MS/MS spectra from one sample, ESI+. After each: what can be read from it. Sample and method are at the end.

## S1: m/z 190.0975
(66.0343,0.12) (C4H4N+)
(84.0446,0.33) (C4H6NO+)
(87.9770,0.10)
(104.0084,0.21)
(107.0604,0.61) (C6H7N2+)
(121.9736,0.14)
(123.9725,0.30)
(125.0711,0.57) (C6H9N2O+)
(148.0869,0.14) (C8H10N3+)
(190.0973,1.00) (C10H12N3O+ (precursor))
Interpretation: C10H12N3O+; most likely C10H11N3O as [M+H]+. No structure assigned. Confidence 0.90. Retention time: 6.5 min.
Ranked candidates for C10H11N3O [M+H]+: Cc1cc(C)n2c(=O)cc(C)nc2n1 (in silico) (0.20); not listed (0.80)

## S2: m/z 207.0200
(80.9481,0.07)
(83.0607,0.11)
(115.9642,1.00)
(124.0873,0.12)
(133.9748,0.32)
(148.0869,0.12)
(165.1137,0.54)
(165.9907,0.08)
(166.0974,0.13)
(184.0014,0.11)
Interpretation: Not annotated. Retention time: 6.4 min.

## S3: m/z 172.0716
(59.0609,0.06) (C2H7N2+)
(70.0404,0.02)
(72.0447,0.11) (C3H6NO+)
(85.0764,0.04) (C4H9N2+)
(89.0712,0.16) (C3H9N2O+)
(100.1123,0.09)
(113.0712,0.02)
(130.0613,1.00) (C4H8N3O2+)
(131.0818,0.06)
(172.0723,0.05) (C6H10N3O3+ (precursor))
Interpretation: C6H10N3O3+; most likely C6H9N3O3 as [M+H]+. No structure assigned. Confidence 0.98. Retention time: 7.2 min.
Ranked candidates for C6H9N3O3 [M+H]+: CC(=O)NC1CNC(=O)NC1=O (in silico) (0.09); N-(4-methyl-2,5-dioxoimidazolidin-4-yl)acetamide, CC(=O)NC1(C)NC(=O)NC1=O (0.08); N-[(2,5-dioxoimidazolidin-4-yl)methyl]acetamide, CC(=O)NCC1NC(=O)NC1=O (0.07); N-(3-methyl-2,5-dioxoimidazolidin-4-yl)acetamide, CC(=O)NC1C(=O)NC(=O)N1C (0.05); not listed (0.71)

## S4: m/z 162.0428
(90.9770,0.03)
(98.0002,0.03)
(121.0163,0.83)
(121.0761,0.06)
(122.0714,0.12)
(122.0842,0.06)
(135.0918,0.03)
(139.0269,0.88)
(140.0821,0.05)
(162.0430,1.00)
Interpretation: Unknown. Retention time: 7.1 min.

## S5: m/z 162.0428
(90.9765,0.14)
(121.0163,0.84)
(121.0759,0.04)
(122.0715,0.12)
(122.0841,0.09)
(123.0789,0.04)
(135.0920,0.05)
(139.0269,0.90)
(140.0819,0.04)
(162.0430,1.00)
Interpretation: Unassigned. Retention time: 7.5 min.

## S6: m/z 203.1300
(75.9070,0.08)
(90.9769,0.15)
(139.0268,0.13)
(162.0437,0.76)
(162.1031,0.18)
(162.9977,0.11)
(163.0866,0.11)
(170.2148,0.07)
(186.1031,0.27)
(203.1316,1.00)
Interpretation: Not annotated. Retention time: 7.4 min.

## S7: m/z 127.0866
(59.0609,0.81) (C2H7N2+)
(68.0499,0.29) (C4H6N+)
(69.0339,0.28) (C4H5O+)
(85.0398,0.21) (C3H5N2O+)
(85.0762,0.66) (C4H9N2+)
(86.0603,0.16) (C4H8NO+)
(86.0965,0.13)
(99.0919,0.19) (C5H11N2+)
(110.0602,0.11) (C6H8NO+)
(127.0867,1.00) (C6H11N2O+ (precursor))
Interpretation: C6H11N2O+; most likely C6H10N2O as [M+H]+. No structure assigned. Confidence 0.92. Retention time: 7.7 min.
Ranked candidates for C6H10N2O [M+H]+: 2,4-dimethyl-4,5-dihydro-1H-pyrimidin-6-one, CC1=NC(C)CC(=O)N1 (0.45); 2-methyl-1,4,5,6-tetrahydro-1,3-diazepin-7-one, CC1=NCCCC(=O)N1 (0.06); not listed (0.49)

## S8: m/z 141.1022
(58.0656,0.22) (C3H8N+)
(59.0609,0.37) (C2H7N2+)
(82.0653,0.31) (C5H8N+)
(99.0554,0.19) (C4H7N2O+)
(99.0918,1.00) (C5H11N2+)
(100.0757,0.12) (C5H10NO+)
(101.0710,0.09) (C4H9N2O+)
(116.9720,0.24)
(118.9676,0.14)
(141.1023,0.45) (C7H13N2O+ (precursor))
Interpretation: C7H13N2O+; most likely C7H12N2O as [M+H]+. No structure assigned. Confidence 0.91. Retention time: 7.7 min.

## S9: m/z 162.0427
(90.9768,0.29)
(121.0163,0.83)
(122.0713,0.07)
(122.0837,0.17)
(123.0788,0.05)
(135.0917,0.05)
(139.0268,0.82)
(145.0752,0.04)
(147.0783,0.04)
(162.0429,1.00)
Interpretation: Unassigned. Retention time: 8.0 min.

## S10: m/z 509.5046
(89.0600,0.05)
(253.2646,0.21) (C16H33N2+)
(254.2475,0.79) (C16H32NO+)
(255.2520,0.08)
(271.2744,0.22) (C16H35N2O+)
(281.2954,0.30) (C18H37N2+)
(282.2790,1.00) (C18H36NO+)
(283.2819,0.05)
(299.3063,0.24) (C18H39N2O+)
(509.5062,0.08) (C32H65N2O2+ (precursor))
Interpretation: C32H65N2O2+; most likely C32H64N2O2 as [M+H]+. No structure assigned. Likely class: Fatty Acyls. Confidence 0.93. Retention time: 7.3 min.
Ranked candidates for C32H64N2O2 [M+H]+: N-[2-(tetradecanoylamino)ethyl]hexadecanamide, CCCCCCCCCCCCCCCC(=O)NCCNC(=O)CCCCCCCCCCCCC (0.50); not listed (0.50)

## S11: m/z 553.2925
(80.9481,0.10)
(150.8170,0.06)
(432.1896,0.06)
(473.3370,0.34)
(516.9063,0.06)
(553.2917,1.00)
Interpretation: Unknown. Retention time: 6.5 min.

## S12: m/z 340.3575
(57.0704,0.03) (C4H9+)
(71.0495,0.02) (C4H7O+)
(71.0860,0.01) (C5H11+)
(88.0758,0.19) (C4H10NO+)
(340.3578,1.00) (C22H46NO+ (precursor))
Interpretation: C22H46NO+; most likely C22H45NO as [M+H]+. No structure assigned. Confidence 0.99. Retention time: 6.2 min.
Ranked candidates for C22H45NO [M+H]+: N-octadecylbutanamide, CCCCCCCCCCCCCCCCCCNC(=O)CCC (0.47); 2-methyl-N-octadecylpropanamide, CCCCCCCCCCCCCCCCCCNC(=O)C(C)C (0.04); not listed (0.49)

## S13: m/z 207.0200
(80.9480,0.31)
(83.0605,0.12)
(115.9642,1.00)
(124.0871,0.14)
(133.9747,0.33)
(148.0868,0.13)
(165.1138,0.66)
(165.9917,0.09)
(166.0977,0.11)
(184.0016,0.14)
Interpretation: Unknown. Retention time: 6.8 min.

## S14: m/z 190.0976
(66.0342,0.11) (C4H4N+)
(84.0446,0.22) (C4H6NO+)
(87.9771,0.13)
(104.0085,0.21)
(107.0605,0.44) (C6H7N2+)
(121.9727,0.09)
(123.9725,0.19)
(125.0712,0.46) (C6H9N2O+)
(148.0866,0.11) (C8H10N3+)
(190.0975,1.00) (C10H12N3O+ (precursor))
Interpretation: C10H12N3O+; most likely C10H11N3O as [M+H]+. No structure assigned. Confidence 0.90. Retention time: 6.8 min.
Ranked candidates for C10H11N3O [M+H]+: Cc1cc(C)n2c(=O)cc(C)nc2n1 (in silico) (0.20); not listed (0.80)

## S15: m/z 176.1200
(107.9666,0.03)
(118.0863,0.06)
(134.0711,0.03) (C7H8N3+)
(135.0912,0.11) (C8H11N2+)
(136.0867,0.03) (C7H10N3+)
(136.0991,0.03) (C8H12N2+•)
(153.9373,0.10)
(158.0717,0.04)
(159.0920,0.07) (C10H11N2+)
(176.1184,1.00) (C10H14N3+ (precursor))
Interpretation: Ion formula C10H14N3+; adduct and structure open. Confidence 0.90. Retention time: 7.4 min.

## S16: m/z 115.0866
(56.0500,0.29) (C3H6N+)
(58.0656,0.03)
(59.0609,0.31) (C2H7N2+)
(60.0449,0.04)
(70.0654,0.05) (C4H8N+)
(71.0295,0.08)
(72.0811,0.03)
(73.0764,1.00) (C3H9N2+)
(74.0604,0.12) (C3H8NO+)
(115.0869,0.09) (C5H11N2O+ (precursor))
Interpretation: C5H11N2O+; most likely C5H10N2O as [M+H]+. No structure assigned. Confidence 0.90. Retention time: 7.7 min.
Ranked candidates for C5H10N2O [M+H]+: N-(1-aminopropylidene)acetamide, CCC(N)=NC(C)=O (0.11); N-ethanimidoyl-N-methylacetamide, CC(=N)N(C)C(C)=O (0.05); not listed (0.84)

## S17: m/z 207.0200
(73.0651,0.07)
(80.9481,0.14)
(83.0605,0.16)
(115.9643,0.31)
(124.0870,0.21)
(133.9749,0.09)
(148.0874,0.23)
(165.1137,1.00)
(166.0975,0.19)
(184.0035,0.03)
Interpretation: Unassigned. Retention time: 6.3 min.

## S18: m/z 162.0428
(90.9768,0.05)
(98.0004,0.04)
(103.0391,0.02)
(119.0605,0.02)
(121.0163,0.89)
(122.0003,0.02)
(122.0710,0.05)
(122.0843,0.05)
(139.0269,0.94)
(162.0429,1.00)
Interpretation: No annotation. Retention time: 7.0 min.

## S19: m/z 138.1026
(56.0500,0.03) (C3H6N+)
(57.0453,0.02) (C2H5N2+)
(80.9481,0.05)
(96.0808,0.03) (C6H10N+)
(97.0762,0.08) (C5H9N2+)
(98.0603,0.02)
(98.0964,0.02) (C6H12N+)
(111.0558,0.01)
(121.0763,0.04) (C7H9N2+)
(138.1026,1.00) (C7H12N3+ (precursor))
Interpretation: Ion formula C7H12N3+; adduct and structure open. Confidence 1.00. Retention time: 7.7 min.

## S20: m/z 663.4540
(57.0704,0.14)
(327.0786,0.22)
(383.1411,0.39) (C22H24O4P+)
(439.2046,0.57) (C26H32O4P+)
(495.2651,1.00) (C30H40O4P+)
(496.2709,0.06)
(551.3291,0.54) (C34H48O4P+)
(552.3253,0.10)
(607.3902,0.28) (C38H56O4P+)
(663.4451,0.05)
Interpretation: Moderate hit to Tris(2,4-di-tert-butylphenyl)phosphate, CC(C)(C)c1ccc(OP(=O)(Oc2ccc(C(C)(C)C)cc2C(C)(C)C)Oc2ccc(C(C)(C)C)cc2C(C)(C)C)c(C(C)(C)C)c1; C42H63O4P as [M+H]+. The formula is firmer than the structure. (Organic phosphoric acids and derivatives). Retention time: 7.5 min.

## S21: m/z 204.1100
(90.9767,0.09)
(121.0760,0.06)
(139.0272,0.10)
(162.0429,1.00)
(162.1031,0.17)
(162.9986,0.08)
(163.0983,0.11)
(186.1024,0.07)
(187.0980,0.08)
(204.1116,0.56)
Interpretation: No annotation. Retention time: 7.1 min.

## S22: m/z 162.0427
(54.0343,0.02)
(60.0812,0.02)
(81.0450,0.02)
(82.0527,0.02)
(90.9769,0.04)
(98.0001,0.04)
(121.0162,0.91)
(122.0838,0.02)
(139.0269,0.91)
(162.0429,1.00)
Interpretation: Not annotated. Retention time: 6.6 min.

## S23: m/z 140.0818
(56.0500,0.18) (C3H6N+)
(74.0968,0.12)
(82.0654,0.03) (C5H8N+)
(98.0602,0.07) (C5H8NO+)
(98.0714,0.06) (C4H8N3+)
(98.0969,0.04)
(99.0554,0.23) (C4H7N2O+)
(99.0916,0.09)
(116.9721,0.22)
(140.0821,1.00) (C6H10N3O+ (precursor))
Interpretation: Ion formula C6H10N3O+; adduct and structure open. Confidence 0.99. Retention time: 6.1 min.

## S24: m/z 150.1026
(68.0499,0.09) (C4H6N+)
(82.9450,0.07)
(100.0245,0.09)
(109.0763,0.29) (C6H9N2+)
(110.0602,0.10)
(110.0841,0.18)
(128.0193,0.14)
(133.0761,0.24) (C8H9N2+)
(134.0710,0.06) (C7H8N3+)
(150.1027,1.00) (C8H12N3+ (precursor))
Interpretation: Ion formula C8H12N3+; adduct and structure open. Confidence 0.99. Retention time: 7.5 min.

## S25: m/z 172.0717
(55.0549,0.01)
(70.0403,0.03)
(72.0447,0.09) (C3H6NO+)
(83.0857,0.01)
(89.0711,0.12) (C3H9N2O+)
(100.1122,0.09)
(113.0345,0.02)
(130.0613,1.00) (C4H8N3O2+)
(131.0648,0.01)
(172.0721,0.02) (C6H10N3O3+ (precursor))
Interpretation: C6H10N3O3+; most likely C6H9N3O3 as [M+H]+. No structure assigned. Confidence 0.91. Retention time: 6.5 min.
Ranked candidates for C6H9N3O3 [M+H]+: 1-[2-(nitromethylidene)imidazolidin-1-yl]ethanone, CC(=O)N1CCNC1=C[N+](=O)[O-] (0.11); not listed (0.89)

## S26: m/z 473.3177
(57.0706,0.07) (C4H9+)
(249.0679,0.25) (C13H14O3P+)
(305.1297,0.45) (C17H22O3P+)
(306.1333,0.03)
(361.1933,1.00) (C21H30O3P+)
(362.1971,0.09)
(417.2560,0.45) (C25H38O3P+)
(418.2567,0.03)
(445.5416,0.02)
(473.3203,0.07) (C29H46O3P+ (precursor))
Interpretation: C29H46O3P+; most likely C29H45O3P as [M+H]+. No structure assigned. Likely class: Benzene and substituted derivatives. Confidence 0.94. Retention time: 6.1 min.
Ranked candidates for C29H45O3P [M+H]+: CC(C)(C)c1ccc(OP(C)(=O)Oc2ccc(C(C)(C)C)cc2C(C)(C)C)c(C(C)(C)C)c1 (0.25); bis(2,4-ditert-butylphenyl) methyl phosphite, COP(Oc1ccc(C(C)(C)C)cc1C(C)(C)C)Oc1ccc(C(C)(C)C)cc1C(C)(C)C (0.14); Cc1cc(C(C)(C)C)c(OP(O)Oc2ccc(C(C)(C)C)cc2C(C)(C)C)c(C(C)(C)C)c1 (0.11); not listed (0.50)

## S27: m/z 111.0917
(59.0609,0.01) (C2H7N2+)
(69.0451,0.01) (C3H5N2+)
(70.0655,0.15) (C4H8N+)
(83.0605,0.01) (C4H7N2+)
(88.0044,0.09)
(89.0021,0.02)
(94.0651,0.01)
(97.0096,0.05)
(98.0072,0.01)
(111.0918,1.00) (C6H11N2+ (precursor))
Interpretation: Ion formula C6H11N2+; adduct and structure open. Confidence 1.00. Retention time: 7.7 min.

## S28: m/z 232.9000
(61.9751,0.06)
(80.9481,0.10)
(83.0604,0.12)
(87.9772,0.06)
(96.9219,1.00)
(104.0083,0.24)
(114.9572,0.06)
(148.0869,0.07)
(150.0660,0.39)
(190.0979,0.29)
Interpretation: Unknown. Retention time: 7.8 min.

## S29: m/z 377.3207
(57.0704,0.42) (C4H9+)
(69.0702,1.00) (C5H9+)
(73.0288,0.08)
(81.0701,0.13) (C6H9+)
(83.0858,0.26) (C6H11+)
(156.1380,0.10)
(251.1807,0.12) (C19H23+)
(253.1943,0.08) (C19H25+)
(361.3679,0.06)
(377.3201,0.36) (C28H41+ (precursor))
Interpretation: Ion formula C28H41+; adduct and structure open. Likely class: Steroids and steroid derivatives. Confidence 0.99. Retention time: 6.5 min.

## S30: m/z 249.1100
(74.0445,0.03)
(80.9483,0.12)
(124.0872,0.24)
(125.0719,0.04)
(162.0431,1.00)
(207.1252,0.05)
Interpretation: Unknown. Retention time: 6.9 min.

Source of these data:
Source given for the study: environmental samples
Instrument: Q Exactive
Preparation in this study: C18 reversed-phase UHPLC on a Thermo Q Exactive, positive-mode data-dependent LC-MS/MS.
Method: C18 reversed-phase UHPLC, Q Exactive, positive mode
Study: EMP 500 Metabolomics
